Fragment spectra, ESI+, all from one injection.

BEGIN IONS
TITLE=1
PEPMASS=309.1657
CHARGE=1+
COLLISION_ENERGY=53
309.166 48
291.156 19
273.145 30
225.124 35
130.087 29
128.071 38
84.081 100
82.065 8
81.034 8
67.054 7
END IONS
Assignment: C12H24N2O7, seen as [M+H]+. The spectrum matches fructosyl-lysine, C(CCCC(N)C(=O)O)NCC(=O)C(O)C(O)C(O)CO (MSI level 2). RT 20.0 min.
Peaks:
81.034 = C5H5O+
82.065 = C5H8N+
84.081 = C5H10N+
128.071 = C6H10NO2+
130.087 = C6H12NO2+ (piece *CCCCC(N)C(=O)O)
225.124 = C11H17N2O3+ loss of CH8O4
273.145 = C12H21N2O5+ loss of 2 H2O
291.156 = C12H23N2O6+ loss of H2O
309.166 = C12H25N2O7+ precursor

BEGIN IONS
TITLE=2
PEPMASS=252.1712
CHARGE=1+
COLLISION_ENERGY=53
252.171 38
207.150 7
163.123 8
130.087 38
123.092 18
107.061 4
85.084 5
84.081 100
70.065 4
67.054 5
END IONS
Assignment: Ion C13H22N3O2+, likely [M]+ of C13H22N3O2; structure open. Class: Carboxylic acids and derivatives. RT 19.9 min.
Peaks:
67.054 = C5H7+
70.065 = C4H8N+
84.081 = C5H10N+
107.061 = C6H7N2+
123.092 = C7H11N2+
130.087 = C6H12NO2+
163.123 = C10H15N2+ loss of C3H7NO2
207.150 = C12H19N2O+ loss of CH3NO
252.171 = C13H22N3O2+ precursor
Possible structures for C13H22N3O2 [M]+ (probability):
CN(C)c1cc[n+](CCCCC(N)C(=O)O)cc1 (in silico) 0.20
something else 0.80

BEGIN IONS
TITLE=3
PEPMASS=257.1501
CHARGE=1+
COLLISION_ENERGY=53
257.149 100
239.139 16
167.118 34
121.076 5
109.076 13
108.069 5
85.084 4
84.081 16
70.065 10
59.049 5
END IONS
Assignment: Ion C12H21N2O4+; neutral C12H20N2O4, RDBE 4; structure open. RT 20.0 min.
Peaks:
59.049 = C3H7O+
70.065 = C4H8N+
84.081 = C5H10N+
108.069 = C6H8N2+•
109.076 = C6H9N2+
121.076 = C7H9N2+
167.118 = C9H15N2O+ loss of C3H6O3
239.139 = C12H19N2O3+ loss of H2O
257.149 = C12H21N2O4+ precursor

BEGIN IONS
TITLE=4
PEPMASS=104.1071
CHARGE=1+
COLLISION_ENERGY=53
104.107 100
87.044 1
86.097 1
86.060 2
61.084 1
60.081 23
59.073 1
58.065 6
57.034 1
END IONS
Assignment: The ion is C5H14NO+. RT 20.2 min.
Peaks:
58.065 = C3H8N+ loss of C2H6O
60.081 = C3H10N+ loss of C2H4O
86.097 = C5H12N+ loss of H2O
104.107 = C5H14NO+ precursor

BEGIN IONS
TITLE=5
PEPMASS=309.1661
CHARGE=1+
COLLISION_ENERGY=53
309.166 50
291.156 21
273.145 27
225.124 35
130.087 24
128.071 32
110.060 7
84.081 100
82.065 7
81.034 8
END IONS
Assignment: fructosyl-lysine, C12H24N2O7, [M+H]+, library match (level 2). SMILES NC(CCCCNCC(=O)C(O)C(O)C(O)CO)C(=O)O. RT 19.9 min.
Peaks:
81.034 = C5H5O+
82.065 = C5H8N+
84.081 = C5H10N+
110.060 = C6H8NO+
128.071 = C6H10NO2+
130.087 = C6H12NO2+ (piece *CCCCC(N)C(=O)O)
225.124 = C11H17N2O3+ loss of CH8O4
273.145 = C12H21N2O5+ loss of 2 H2O
291.156 = C12H23N2O6+ loss of H2O
309.166 = C12H25N2O7+ precursor

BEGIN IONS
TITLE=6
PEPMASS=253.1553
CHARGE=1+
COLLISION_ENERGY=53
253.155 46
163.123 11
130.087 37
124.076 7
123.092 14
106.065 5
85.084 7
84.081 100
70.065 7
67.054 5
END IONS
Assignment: Ion C13H21N2O3+, likely [M+H]+ of C13H20N2O3; structure open. RT 20.2 min.
Peaks:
67.054 = C5H7+
70.065 = C4H8N+
84.081 = C5H10N+
106.065 = C7H8N+
123.092 = C7H11N2+
124.076 = C7H10NO+
130.087 = C6H12NO2+
163.123 = C10H15N2+ loss of C3H6O3
253.155 = C13H21N2O3+ precursor

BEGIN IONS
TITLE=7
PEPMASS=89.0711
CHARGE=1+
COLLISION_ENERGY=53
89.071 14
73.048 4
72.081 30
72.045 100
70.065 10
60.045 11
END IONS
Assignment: Ion C3H9N2O+, likely [M+H]+ of C3H8N2O; structure open. RT 20.3 min.
Peaks:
60.045 = C2H6NO+ loss of CH3N
72.045 = C3H6NO+ loss of NH3
89.071 = C3H9N2O+ precursor
Possible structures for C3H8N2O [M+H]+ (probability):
beta-alaninamide, NCCC(N)=O 0.19
something else 0.81

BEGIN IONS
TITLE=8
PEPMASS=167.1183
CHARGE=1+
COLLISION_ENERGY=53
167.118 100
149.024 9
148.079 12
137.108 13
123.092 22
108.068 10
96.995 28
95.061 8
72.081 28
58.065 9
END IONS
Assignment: The ion is C9H15N2O+. RT 20.0 min.
Peaks:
58.065 = C3H8N+
72.081 = C4H10N+ loss of C5H5NO
95.061 = C5H7N2+ loss of C4H8O
108.068 = C6H8N2+•
123.092 = C7H11N2+ loss of C2H4O
137.108 = C8H13N2+ loss of CH2O
167.118 = C9H15N2O+ precursor

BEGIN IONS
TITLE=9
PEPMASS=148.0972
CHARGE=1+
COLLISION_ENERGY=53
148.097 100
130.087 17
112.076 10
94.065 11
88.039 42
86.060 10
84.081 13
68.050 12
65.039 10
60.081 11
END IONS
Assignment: The ion is C6H14NO3+. RT 20.3 min.
Peaks:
60.081 = C3H10N+ loss of C3H4O3
65.039 = C5H5+ loss of CH9NO3
68.050 = C4H6N+ loss of C2H8O3
84.081 = C5H10N+ loss of CH2O2 + H2O
86.060 = C4H8NO+ loss of C2H6O2
88.039 = C3H6NO2+ loss of C3H8O
94.065 = C6H8N+ loss of 3 H2O
112.076 = C6H10NO+ loss of 2 H2O
130.087 = C6H12NO2+ loss of H2O
148.097 = C6H14NO3+ precursor

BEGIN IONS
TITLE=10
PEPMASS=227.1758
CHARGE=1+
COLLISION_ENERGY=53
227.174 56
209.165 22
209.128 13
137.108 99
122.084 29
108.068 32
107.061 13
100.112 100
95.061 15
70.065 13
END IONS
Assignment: The ion is C12H23N2O2+. RT 20.3 min.
Peaks:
70.065 = C4H8N+
95.061 = C5H7N2+
100.112 = C6H14N+
107.061 = C6H7N2+
108.068 = C6H8N2+•
122.084 = C7H10N2+•
137.108 = C8H13N2+ loss of C4H10O2
209.165 = C12H21N2O+ loss of H2O
227.174 = C12H23N2O2+ precursor
Possible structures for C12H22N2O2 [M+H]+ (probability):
1,8-diazacyclotetradecane-2,7-dione, O=C1CCCCC(=O)NCCCCCCN1 0.22
something else 0.78

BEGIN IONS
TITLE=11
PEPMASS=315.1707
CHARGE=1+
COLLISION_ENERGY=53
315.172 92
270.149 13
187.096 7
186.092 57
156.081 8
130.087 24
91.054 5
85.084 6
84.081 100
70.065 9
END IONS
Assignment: The ion is C18H23N2O3+. RT 19.9 min.
Peaks:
70.065 = C4H8N+
84.081 = C5H10N+
91.054 = C7H7+
130.087 = C6H12NO2+
156.081 = C11H10N+
186.092 = C12H12NO+
270.149 = C17H20NO2+ loss of CH3NO
315.172 = C18H23N2O3+ precursor

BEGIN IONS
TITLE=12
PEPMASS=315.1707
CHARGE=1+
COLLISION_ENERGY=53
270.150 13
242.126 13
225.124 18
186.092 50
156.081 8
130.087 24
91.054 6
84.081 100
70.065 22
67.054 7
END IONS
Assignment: The ion is C18H23N2O3+. RT 20.2 min.
Peaks:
67.054 = C5H7+
70.065 = C4H8N+
84.081 = C5H10N+
91.054 = C7H7+
130.087 = C6H12NO2+
156.081 = C11H10N+
186.092 = C12H12NO+
225.124 = C11H17N2O3+ loss of C7H6
270.150 = C17H20NO2+ loss of CH3NO

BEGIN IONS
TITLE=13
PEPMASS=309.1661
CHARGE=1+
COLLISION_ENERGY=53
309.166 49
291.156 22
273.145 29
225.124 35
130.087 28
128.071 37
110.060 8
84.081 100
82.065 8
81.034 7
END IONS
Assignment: Level 2: fructosyl-lysine | C12H24N2O7 | [M+H]+ | NC(CCCCNCC(=O)C(O)C(O)C(O)CO)C(=O)O. RT 20.1 min.
Peaks:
81.034 = C5H5O+
82.065 = C5H8N+
84.081 = C5H10N+
110.060 = C6H8NO+
128.071 = C6H10NO2+
130.087 = C6H12NO2+ (piece *CCCCC(N)C(=O)O)
225.124 = C11H17N2O3+ loss of CH8O4
273.145 = C12H21N2O5+ loss of 2 H2O
291.156 = C12H23N2O6+ loss of H2O
309.166 = C12H25N2O7+ precursor

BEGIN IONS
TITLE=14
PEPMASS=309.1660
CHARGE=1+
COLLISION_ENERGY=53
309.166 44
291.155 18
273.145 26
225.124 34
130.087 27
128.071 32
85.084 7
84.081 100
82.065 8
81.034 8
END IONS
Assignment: Putatively fructosyl-lysine (C12H24N2O7, [M+H]+): NC(CCCCNCC(=O)C(O)C(O)C(O)CO)C(=O)O. RT 20.0 min.
Peaks:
81.034 = C5H5O+
82.065 = C5H8N+
84.081 = C5H10N+
128.071 = C6H10NO2+
130.087 = C6H12NO2+ (piece *CCCCC(N)C(=O)O)
225.124 = C11H17N2O3+ loss of CH8O4
273.145 = C12H21N2O5+ loss of 2 H2O
291.155 = C12H23N2O6+ loss of H2O
309.166 = C12H25N2O7+ precursor

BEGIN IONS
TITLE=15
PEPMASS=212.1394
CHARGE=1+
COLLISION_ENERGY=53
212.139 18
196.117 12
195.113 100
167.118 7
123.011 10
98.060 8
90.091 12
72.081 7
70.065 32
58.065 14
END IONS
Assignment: The ion is C10H18N3O2+. RT 20.2 min.
Peaks:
58.065 = C3H8N+
70.065 = C4H8N+
72.081 = C4H10N+
90.091 = C4H12NO+
98.060 = C5H8NO+
167.118 = C9H15N2O+ loss of CH3NO
195.113 = C10H15N2O2+ loss of NH3
212.139 = C10H18N3O2+ precursor
Possible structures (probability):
O=C1C2CCCN2C(=O)C2CCCN12 as [M+NH4]+ 0.17
NCCCC1NC(=O)C2CCCN2C1=O as [M+H]+ 0.04
something else 0.79

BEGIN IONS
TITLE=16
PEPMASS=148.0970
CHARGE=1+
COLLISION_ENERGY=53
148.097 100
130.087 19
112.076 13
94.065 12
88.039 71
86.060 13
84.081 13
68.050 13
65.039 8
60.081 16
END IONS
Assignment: The ion is C6H14NO3+. RT 19.9 min.
Peaks:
60.081 = C3H10N+ loss of C3H4O3
65.039 = C5H5+ loss of CH9NO3
68.050 = C4H6N+ loss of C2H8O3
84.081 = C5H10N+ loss of CH2O2 + H2O
86.060 = C4H8NO+ loss of C2H6O2
88.039 = C3H6NO2+ loss of C3H8O
94.065 = C6H8N+ loss of 3 H2O
112.076 = C6H10NO+ loss of 2 H2O
130.087 = C6H12NO2+ loss of H2O
148.097 = C6H14NO3+ precursor

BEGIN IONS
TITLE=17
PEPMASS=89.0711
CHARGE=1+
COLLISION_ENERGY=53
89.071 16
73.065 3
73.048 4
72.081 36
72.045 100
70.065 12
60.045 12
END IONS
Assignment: Ion C3H9N2O+, likely [M+H]+ of C3H8N2O; structure open. RT 20.0 min.
Peaks:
60.045 = C2H6NO+ loss of CH3N
72.045 = C3H6NO+ loss of NH3
89.071 = C3H9N2O+ precursor
Possible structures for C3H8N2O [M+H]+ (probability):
beta-alaninamide, NCCC(N)=O 0.19
something else 0.81

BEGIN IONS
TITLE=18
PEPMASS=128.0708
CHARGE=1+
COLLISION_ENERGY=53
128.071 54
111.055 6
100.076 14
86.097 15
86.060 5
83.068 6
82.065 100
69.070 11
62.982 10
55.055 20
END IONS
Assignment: The ion is C6H10NO2+. Possibly an in-source product of scan 13. RT 20.2 min.
Peaks:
55.055 = C4H7+ loss of C2H3NO2
69.070 = C5H9+ loss of CHNO2
82.065 = C5H8N+ loss of CH2O2
86.060 = C4H8NO+ loss of C2H2O
100.076 = C5H10NO+ loss of CO
128.071 = C6H10NO2+ precursor

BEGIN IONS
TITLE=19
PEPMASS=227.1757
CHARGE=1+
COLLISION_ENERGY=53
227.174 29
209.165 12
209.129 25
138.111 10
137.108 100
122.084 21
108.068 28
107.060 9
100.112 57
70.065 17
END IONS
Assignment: The ion is C12H23N2O2+. RT 20.1 min.
Peaks:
70.065 = C4H8N+
100.112 = C6H14N+
107.060 = C6H7N2+
108.068 = C6H8N2+•
122.084 = C7H10N2+•
137.108 = C8H13N2+ loss of C4H10O2
209.165 = C12H21N2O+ loss of H2O
227.174 = C12H23N2O2+ precursor
Possible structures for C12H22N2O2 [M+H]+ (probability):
1,8-diazacyclotetradecane-2,7-dione, O=C1CCCCC(=O)NCCCCCCN1 0.22
something else 0.78

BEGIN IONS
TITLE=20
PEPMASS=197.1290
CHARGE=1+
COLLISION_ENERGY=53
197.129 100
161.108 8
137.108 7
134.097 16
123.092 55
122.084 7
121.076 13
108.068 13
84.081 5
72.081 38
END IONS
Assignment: Ion formula probably C10H17N2O2+. RT 20.2 min.
Peaks:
72.081 = C4H10N+
84.081 = C5H10N+
108.068 = C6H8N2+•
121.076 = C7H9N2+ loss of C3H8O2
122.084 = C7H10N2+•
123.092 = C7H11N2+ loss of C3H6O2
134.097 = C9H12N+ loss of CH5NO2
137.108 = C8H13N2+ loss of C2H4O2
161.108 = C10H13N2+ loss of 2 H2O
197.129 = C10H17N2O2+ precursor

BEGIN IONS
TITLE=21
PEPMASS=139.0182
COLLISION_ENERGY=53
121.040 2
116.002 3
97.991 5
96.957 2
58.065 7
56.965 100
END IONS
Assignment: Unassigned. RT 20.3 min.

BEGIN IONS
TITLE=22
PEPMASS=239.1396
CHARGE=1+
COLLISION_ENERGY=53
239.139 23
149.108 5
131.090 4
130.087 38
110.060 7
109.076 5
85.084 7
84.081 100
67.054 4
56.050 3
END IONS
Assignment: Ion C12H19N2O3+, likely [M+H]+ of C12H18N2O3; structure open. RT 20.4 min.
Peaks:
84.081 = C5H10N+
109.076 = C6H9N2+
110.060 = C6H8NO+
130.087 = C6H12NO2+
149.108 = C9H13N2+ loss of C3H6O3
239.139 = C12H19N2O3+ precursor
Possible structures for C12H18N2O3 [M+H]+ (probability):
2-amino-6-(2-methyl-4-oxopyridin-1-yl)hexanoic acid, Cc1cc(=O)ccn1CCCCC(N)C(=O)O 0.08
NC(CCCCNc1ccc(O)cc1)C(=O)O (in silico) 0.03
something else 0.89

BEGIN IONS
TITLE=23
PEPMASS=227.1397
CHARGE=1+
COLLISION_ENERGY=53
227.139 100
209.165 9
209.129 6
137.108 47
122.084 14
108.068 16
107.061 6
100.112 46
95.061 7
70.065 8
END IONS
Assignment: Ion C11H19N2O3+, likely [M+H]+ of C11H18N2O3; structure open. RT 20.3 min.
Peaks:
70.065 = C4H8N+
95.061 = C5H7N2+
100.112 = C6H14N+
107.061 = C6H7N2+
108.068 = C6H8N2+•
122.084 = C7H10N2+•
137.108 = C8H13N2+ loss of C3H6O3
209.129 = C11H17N2O2+ loss of H2O
227.139 = C11H19N2O3+ precursor

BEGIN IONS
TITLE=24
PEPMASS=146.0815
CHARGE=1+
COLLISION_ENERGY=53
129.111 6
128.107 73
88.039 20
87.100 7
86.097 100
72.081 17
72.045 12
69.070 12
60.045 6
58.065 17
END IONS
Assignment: The ion is C6H12NO3+. RT 20.2 min.
Peaks:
58.065 = C3H8N+ loss of C3H4O3
60.045 = C2H6NO+ loss of C4H6O2
69.070 = C5H9+ loss of CH3NO3
72.045 = C3H6NO+ loss of C3H6O2
72.081 = C4H10N+ loss of C2H2O3
88.039 = C3H6NO2+ loss of C3H6O

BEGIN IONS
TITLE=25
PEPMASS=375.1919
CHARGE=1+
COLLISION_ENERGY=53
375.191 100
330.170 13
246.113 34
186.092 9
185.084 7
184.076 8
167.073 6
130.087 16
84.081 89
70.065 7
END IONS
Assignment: Ion formula probably C20H27N2O5+. RT 20.3 min.
Peaks:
70.065 = C4H8N+
84.081 = C5H10N+
130.087 = C6H12NO2+
184.076 = C12H10NO+
186.092 = C12H12NO+
246.113 = C14H16NO3+
330.170 = C19H24NO4+ loss of CH3NO
375.191 = C20H27N2O5+ precursor

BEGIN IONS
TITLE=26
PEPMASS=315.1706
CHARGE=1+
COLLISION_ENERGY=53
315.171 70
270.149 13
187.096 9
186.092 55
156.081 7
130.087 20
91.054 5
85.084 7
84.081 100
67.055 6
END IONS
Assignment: The ion is C18H23N2O3+. RT 19.8 min.
Peaks:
67.055 = C5H7+
84.081 = C5H10N+
91.054 = C7H7+
130.087 = C6H12NO2+
156.081 = C11H10N+
186.092 = C12H12NO+
270.149 = C17H20NO2+ loss of CH3NO
315.171 = C18H23N2O3+ precursor

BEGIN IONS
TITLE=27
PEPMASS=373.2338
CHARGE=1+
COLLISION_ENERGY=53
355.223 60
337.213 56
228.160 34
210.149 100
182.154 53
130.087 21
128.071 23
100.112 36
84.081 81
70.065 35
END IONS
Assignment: Ion C18H33N2O6+, likely [M+H]+ of C18H32N2O6; structure open. RT 20.3 min.
Peaks:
70.065 = C4H8N+
84.081 = C5H10N+
100.112 = C6H14N+
128.071 = C6H10NO2+
130.087 = C6H12NO2+
182.154 = C11H20NO+
210.149 = C12H20NO2+
228.160 = C12H22NO3+
337.213 = C18H29N2O4+ loss of 2 H2O
355.223 = C18H31N2O5+ loss of H2O
Possible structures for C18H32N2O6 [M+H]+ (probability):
O=C(O)CCCCC(=O)NCCCCCCNC(=O)CCCCC(=O)O 0.25
something else 0.75

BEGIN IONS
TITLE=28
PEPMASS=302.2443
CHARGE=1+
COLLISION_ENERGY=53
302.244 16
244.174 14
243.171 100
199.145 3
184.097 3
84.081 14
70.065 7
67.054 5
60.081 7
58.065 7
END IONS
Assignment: The ion is C15H32N3O3+. Class: Carboxylic acids and derivatives. RT 20.3 min.
Peaks:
58.065 = C3H8N+
60.081 = C3H10N+
67.054 = C5H7+
70.065 = C4H8N+
84.081 = C5H10N+
243.171 = C12H23N2O3+ loss of C3H9N
302.244 = C15H32N3O3+ precursor

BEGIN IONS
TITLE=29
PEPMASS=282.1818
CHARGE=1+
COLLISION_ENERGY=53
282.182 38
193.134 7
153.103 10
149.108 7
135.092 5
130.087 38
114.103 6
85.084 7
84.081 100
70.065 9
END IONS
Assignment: The ion is C14H24N3O3+. Class: Carboxylic acids and derivatives. RT 20.0 min.
Peaks:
70.065 = C4H8N+
84.081 = C5H10N+
114.103 = C5H12N3+
130.087 = C6H12NO2+
135.092 = C8H11N2+
149.108 = C9H13N2+
153.103 = C8H13N2O+
193.134 = C11H17N2O+ loss of C3H7NO2
282.182 = C14H24N3O3+ precursor

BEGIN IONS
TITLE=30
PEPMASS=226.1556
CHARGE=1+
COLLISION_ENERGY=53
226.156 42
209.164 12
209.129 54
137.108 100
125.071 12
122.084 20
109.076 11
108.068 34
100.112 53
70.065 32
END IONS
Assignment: Ion formula probably C11H20N3O2+. RT 20.0 min.
Peaks:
70.065 = C4H8N+
100.112 = C6H14N+
108.068 = C6H8N2+•
109.076 = C6H9N2+
122.084 = C7H10N2+•
125.071 = C6H9N2O+
137.108 = C8H13N2+ loss of C3H7NO2
209.129 = C11H17N2O2+ loss of NH3
226.156 = C11H20N3O2+ precursor

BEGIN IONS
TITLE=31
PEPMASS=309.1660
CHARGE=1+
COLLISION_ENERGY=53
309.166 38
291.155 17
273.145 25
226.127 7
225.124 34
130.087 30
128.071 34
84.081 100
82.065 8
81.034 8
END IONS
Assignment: Putatively fructosyl-lysine (C12H24N2O7, [M+H]+): NC(CCCCNCC(=O)C(O)C(O)C(O)CO)C(=O)O. RT 20.3 min.
Peaks:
81.034 = C5H5O+
82.065 = C5H8N+
84.081 = C5H10N+
128.071 = C6H10NO2+
130.087 = C6H12NO2+ (piece *CCCCC(N)C(=O)O)
225.124 = C11H17N2O3+ loss of CH8O4
273.145 = C12H21N2O5+ loss of 2 H2O
291.155 = C12H23N2O6+ loss of H2O
309.166 = C12H25N2O7+ precursor

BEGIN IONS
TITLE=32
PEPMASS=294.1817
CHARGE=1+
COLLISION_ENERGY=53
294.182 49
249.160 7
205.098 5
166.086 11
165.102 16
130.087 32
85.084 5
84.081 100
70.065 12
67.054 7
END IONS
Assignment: The ion is C15H24N3O3+. Class: Carboxylic acids and derivatives. RT 20.2 min.
Peaks:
67.054 = C5H7+
70.065 = C4H8N+
84.081 = C5H10N+
130.087 = C6H12NO2+
165.102 = C9H13N2O+
166.086 = C9H12NO2+
205.098 = C11H13N2O2+ loss of C4H11NO
249.160 = C14H21N2O2+ loss of CH3NO
294.182 = C15H24N3O3+ precursor

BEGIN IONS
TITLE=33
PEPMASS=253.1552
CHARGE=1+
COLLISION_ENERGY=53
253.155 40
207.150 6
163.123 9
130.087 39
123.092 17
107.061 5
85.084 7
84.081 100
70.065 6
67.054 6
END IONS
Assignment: Ion C13H21N2O3+, likely [M+H]+ of C13H20N2O3; structure open. RT 19.9 min.
Peaks:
67.054 = C5H7+
70.065 = C4H8N+
84.081 = C5H10N+
107.061 = C6H7N2+
123.092 = C7H11N2+
130.087 = C6H12NO2+
163.123 = C10H15N2+ loss of C3H6O3
207.150 = C12H19N2O+ loss of CH2O2
253.155 = C13H21N2O3+ precursor

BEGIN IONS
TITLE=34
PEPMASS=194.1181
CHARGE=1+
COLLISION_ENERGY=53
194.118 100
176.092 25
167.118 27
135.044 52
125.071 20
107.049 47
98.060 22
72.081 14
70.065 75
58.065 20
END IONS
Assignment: The ion is C11H16NO2+. RT 20.1 min.
Peaks:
58.065 = C3H8N+
70.065 = C4H8N+
72.081 = C4H10N+
98.060 = C5H8NO+ loss of C6H8O
107.049 = C7H7O+ loss of C4H9NO
135.044 = C8H7O2+ loss of C3H9N
194.118 = C11H16NO2+ precursor

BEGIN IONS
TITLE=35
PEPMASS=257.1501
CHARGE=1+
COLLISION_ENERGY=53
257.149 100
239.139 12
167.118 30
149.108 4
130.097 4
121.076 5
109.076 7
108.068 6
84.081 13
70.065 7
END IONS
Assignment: Ion C12H21N2O4+; neutral C12H20N2O4, RDBE 4; structure open. RT 20.2 min.
Peaks:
70.065 = C4H8N+
84.081 = C5H10N+
108.068 = C6H8N2+•
109.076 = C6H9N2+
121.076 = C7H9N2+
149.108 = C9H13N2+
167.118 = C9H15N2O+ loss of C3H6O3
239.139 = C12H19N2O3+ loss of H2O
257.149 = C12H21N2O4+ precursor

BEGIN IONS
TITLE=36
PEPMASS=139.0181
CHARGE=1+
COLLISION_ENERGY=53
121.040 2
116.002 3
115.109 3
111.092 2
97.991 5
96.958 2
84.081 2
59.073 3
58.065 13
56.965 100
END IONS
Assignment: Unassigned. RT 20.0 min.

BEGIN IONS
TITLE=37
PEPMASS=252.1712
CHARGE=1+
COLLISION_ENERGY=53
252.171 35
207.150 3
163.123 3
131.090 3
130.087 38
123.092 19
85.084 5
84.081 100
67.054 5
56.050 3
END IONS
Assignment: Ion C13H22N3O2+, likely [M]+ of C13H22N3O2; structure open. RT 20.1 min.
Peaks:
67.054 = C5H7+
84.081 = C5H10N+
123.092 = C7H11N2+
130.087 = C6H12NO2+
252.171 = C13H22N3O2+ precursor
Possible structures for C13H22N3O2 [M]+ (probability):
CN(C)c1cc[n+](CCCCC(N)C(=O)O)cc1 (in silico) 0.20
something else 0.80

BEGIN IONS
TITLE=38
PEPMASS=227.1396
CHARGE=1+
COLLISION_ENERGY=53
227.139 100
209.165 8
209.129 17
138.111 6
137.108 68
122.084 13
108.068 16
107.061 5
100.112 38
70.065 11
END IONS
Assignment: Ion C11H19N2O3+, likely [M+H]+ of C11H18N2O3; structure open. RT 20.1 min.
Peaks:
70.065 = C4H8N+
100.112 = C6H14N+
107.061 = C6H7N2+
108.068 = C6H8N2+•
122.084 = C7H10N2+•
137.108 = C8H13N2+ loss of C3H6O3
209.129 = C11H17N2O2+ loss of H2O
227.139 = C11H19N2O3+ precursor

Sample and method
Species named by the depositors: Mus musculus
Acquired on: Thermo Q Exactive Orbitrap
Preparation in this study: Stool homogenized in 50% acetonitrile, extracted with cold methanol containing labelled internal standards; 10 uL injected on HILIC (ZIC-pHILIC) LC-MS, Q Exactive Orbitrap, full scan with polarity switching, 85-1275 m/z; IDEOM processing.
Sample: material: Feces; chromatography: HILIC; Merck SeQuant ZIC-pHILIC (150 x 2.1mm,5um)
Study: Human to mouse microbiota transfer model demonstrates disease-modifying effects of the short-chain fatty acid biotherapy modified microbiota
